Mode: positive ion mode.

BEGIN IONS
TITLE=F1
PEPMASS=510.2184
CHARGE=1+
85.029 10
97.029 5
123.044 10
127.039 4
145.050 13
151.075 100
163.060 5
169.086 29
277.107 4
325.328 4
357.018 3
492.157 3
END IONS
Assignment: Likely formula C21H32O13 ([M+NH4]+, ion C21H36NO13+). (p = 0.98). tR 116 s.
Fragment ions: 85.029: C4H5O2+; 97.029: C5H5O2+; 123.044: C7H7O2+; 145.050: C6H9O4+; 151.075: C9H11O2+; 163.060: C6H11O5+; 169.086: C9H13O3+; 277.107: C15H17O5+

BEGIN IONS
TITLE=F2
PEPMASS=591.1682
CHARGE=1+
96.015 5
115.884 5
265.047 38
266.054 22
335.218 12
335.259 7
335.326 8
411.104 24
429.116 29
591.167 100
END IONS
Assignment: Likely formula C26H32O14 ([M+Na]+, ion C26H32NaO14+). (p = 0.94). tR 202 s.
Fragment ions: 265.047: C14H10NaO4+; 266.054: C14H11NaO4+•; 411.104: C20H20NaO8+; 429.116: C20H22NaO9+; 591.167: C26H32NaO14+ precursor

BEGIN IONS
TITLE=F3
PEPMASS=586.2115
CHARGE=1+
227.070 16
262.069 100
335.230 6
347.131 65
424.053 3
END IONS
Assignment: Unassigned. tR 203 s.

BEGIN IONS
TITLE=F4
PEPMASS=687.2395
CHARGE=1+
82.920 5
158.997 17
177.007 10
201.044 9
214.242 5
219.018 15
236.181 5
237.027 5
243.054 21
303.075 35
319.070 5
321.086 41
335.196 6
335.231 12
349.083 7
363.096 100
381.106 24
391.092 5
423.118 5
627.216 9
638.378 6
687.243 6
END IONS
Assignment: No confident match or formula. tR 205 s.

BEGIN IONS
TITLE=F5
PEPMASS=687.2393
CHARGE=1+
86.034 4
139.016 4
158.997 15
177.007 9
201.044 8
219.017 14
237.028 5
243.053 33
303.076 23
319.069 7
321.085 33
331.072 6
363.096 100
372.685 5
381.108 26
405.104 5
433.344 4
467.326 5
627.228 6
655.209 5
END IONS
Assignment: No confident match or formula. tR 205 s.

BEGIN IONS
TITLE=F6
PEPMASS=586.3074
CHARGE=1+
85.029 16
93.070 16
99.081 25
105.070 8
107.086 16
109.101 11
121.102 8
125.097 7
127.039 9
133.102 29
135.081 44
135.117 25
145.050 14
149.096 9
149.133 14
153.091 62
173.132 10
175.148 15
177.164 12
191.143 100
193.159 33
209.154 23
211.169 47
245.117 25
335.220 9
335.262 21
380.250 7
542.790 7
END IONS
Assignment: Likely formula C25H44O14 ([M+NH4]+, ion C25H48NO14+). (p = 0.97). tR 212 s.
Fragment ions: 85.029: C4H5O2+; 93.070: C7H9+; 99.081: C6H11O+; 105.070: C8H9+; 107.086: C8H11+; 109.101: C8H13+; 121.102: C9H13+; 125.097: C8H13O+; 133.102: C10H13+; 135.081: C9H11O+; 135.117: C10H15+; 145.050: C6H9O4+; 149.096: C10H13O+; 149.133: C11H17+; 153.091: C9H13O2+; 173.132: C13H17+; 175.148: C13H19+; 177.164: C13H21+; 191.143: C13H19O+; 193.159: C13H21O+; 209.154: C13H21O2+; 211.169: C13H23O2+; 245.117: C15H17O3+

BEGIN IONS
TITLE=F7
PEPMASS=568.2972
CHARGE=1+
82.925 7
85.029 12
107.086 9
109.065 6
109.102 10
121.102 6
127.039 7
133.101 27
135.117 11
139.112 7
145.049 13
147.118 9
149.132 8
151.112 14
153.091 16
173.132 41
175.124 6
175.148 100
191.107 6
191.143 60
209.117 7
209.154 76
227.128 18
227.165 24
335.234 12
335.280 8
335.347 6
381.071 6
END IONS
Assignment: Likely formula C25H42O13 ([M+NH4]+, ion C25H46NO13+). (p = 0.97). tR 212 s.
Fragment ions: 85.029: C4H5O2+; 107.086: C8H11+; 109.065: C7H9O+; 109.102: C8H13+; 121.102: C9H13+; 133.101: C10H13+; 135.117: C10H15+; 139.112: C9H15O+; 145.049: C6H9O4+; 147.118: C11H15+; 149.132: C11H17+; 151.112: C10H15O+; 153.091: C9H13O2+; 173.132: C13H17+; 175.148: C13H19+; 191.107: C12H15O2+; 191.143: C13H19O+; 209.117: C12H17O3+; 209.154: C13H21O2+; 227.128: C12H19O4+; 227.165: C13H23O3+; 335.280: C18H39O5+

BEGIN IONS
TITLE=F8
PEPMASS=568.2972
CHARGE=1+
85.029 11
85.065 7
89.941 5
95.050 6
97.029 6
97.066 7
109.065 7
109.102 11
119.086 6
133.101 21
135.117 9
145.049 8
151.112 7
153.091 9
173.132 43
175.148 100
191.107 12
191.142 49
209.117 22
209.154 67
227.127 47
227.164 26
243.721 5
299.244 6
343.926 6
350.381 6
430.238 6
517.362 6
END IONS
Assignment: Likely formula C25H42O13 ([M+NH4]+, ion C25H46NO13+). (p = 0.94). tR 213 s.
Fragment ions: 85.029: C4H5O2+; 85.065: C5H9O+; 95.050: C6H7O+; 97.029: C5H5O2+; 97.066: C6H9O+; 109.065: C7H9O+; 109.102: C8H13+; 119.086: C9H11+; 133.101: C10H13+; 135.117: C10H15+; 145.049: C6H9O4+; 151.112: C10H15O+; 153.091: C9H13O2+; 173.132: C13H17+; 175.148: C13H19+; 191.107: C12H15O2+; 191.142: C13H19O+; 209.117: C12H17O3+; 209.154: C13H21O2+; 227.127: C12H19O4+; 227.164: C13H23O3+

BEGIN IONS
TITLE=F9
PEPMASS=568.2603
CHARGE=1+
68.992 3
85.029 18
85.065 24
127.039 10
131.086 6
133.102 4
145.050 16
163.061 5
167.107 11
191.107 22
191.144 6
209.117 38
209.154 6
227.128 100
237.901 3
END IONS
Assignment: Likely formula C24H38O14 ([M+NH4]+, ion C24H42NO14+). Likely class: Fatty Acyls. (p = 0.99). tR 216 s.
Possible structures for C24H38O14 [M+NH4]+ (probability): O=C(O)CC1CCC(=O)C1CC=CCCOC1OC(COC2OC(CO)C(O)C(O)C2O)C(O)C(O)C1O (in silico), p=6%; O=C(O)CC1CCC(=O)C1CC=CCCOC1OC(CO)C(O)C(O)C1OC1OC(CO)C(O)C(O)C1O (in silico), p=4%; CC=CC(CC1C(=O)CCC1CC(=O)O)OC1OC(CO)C(OC2OC(CO)C(O)C(O)C2O)C(O)C1O, p=3%; none of these, p=87%
Fragment ions: 85.029: C4H5O2+; 85.065: C5H9O+; 131.086: C10H11+; 145.050: C6H9O4+; 163.061: C6H11O5+; 167.107: C10H15O2+; 191.107: C12H15O2+; 191.144: C13H19O+; 209.117: C12H17O3+; 209.154: C13H21O2+; 227.128: C12H19O4+

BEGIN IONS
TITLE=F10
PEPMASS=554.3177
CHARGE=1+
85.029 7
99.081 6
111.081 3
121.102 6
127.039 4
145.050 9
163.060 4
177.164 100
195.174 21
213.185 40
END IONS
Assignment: Likely formula C25H44O12 ([M+NH4]+, ion C25H48NO12+). (p = 0.99). tR 216 s.
Fragment ions: 85.029: C4H5O2+; 99.081: C6H11O+; 121.102: C9H13+; 145.050: C6H9O4+; 177.164: C13H21+; 195.174: C13H23O+; 213.185: C13H25O2+

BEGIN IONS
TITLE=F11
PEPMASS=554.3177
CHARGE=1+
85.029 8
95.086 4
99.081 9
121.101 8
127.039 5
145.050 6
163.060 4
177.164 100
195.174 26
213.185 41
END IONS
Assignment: Likely formula C25H44O12 ([M+NH4]+, ion C25H48NO12+). (p = 0.99). tR 217 s.
Fragment ions: 85.029: C4H5O2+; 99.081: C6H11O+; 121.101: C9H13+; 145.050: C6H9O4+; 163.060: C6H11O5+; 177.164: C13H21+; 195.174: C13H23O+; 213.185: C13H25O2+

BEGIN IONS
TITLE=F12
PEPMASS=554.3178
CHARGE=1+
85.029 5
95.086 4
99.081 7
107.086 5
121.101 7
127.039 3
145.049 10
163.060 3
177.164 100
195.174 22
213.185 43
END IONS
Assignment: Likely formula C25H44O12 ([M+NH4]+, ion C25H48NO12+). (p = 0.99). tR 218 s.
Fragment ions: 85.029: C4H5O2+; 99.081: C6H11O+; 107.086: C8H11+; 121.101: C9H13+; 145.049: C6H9O4+; 177.164: C13H21+; 195.174: C13H23O+; 213.185: C13H25O2+

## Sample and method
Sample origin: Origanum
MS platform: Orbitrap Fusion
Study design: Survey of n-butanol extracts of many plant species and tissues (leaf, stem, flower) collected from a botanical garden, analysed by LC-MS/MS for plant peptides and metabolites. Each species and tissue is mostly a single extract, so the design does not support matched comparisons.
Setting: botanical garden, adult live plants
Material: leaf
Title: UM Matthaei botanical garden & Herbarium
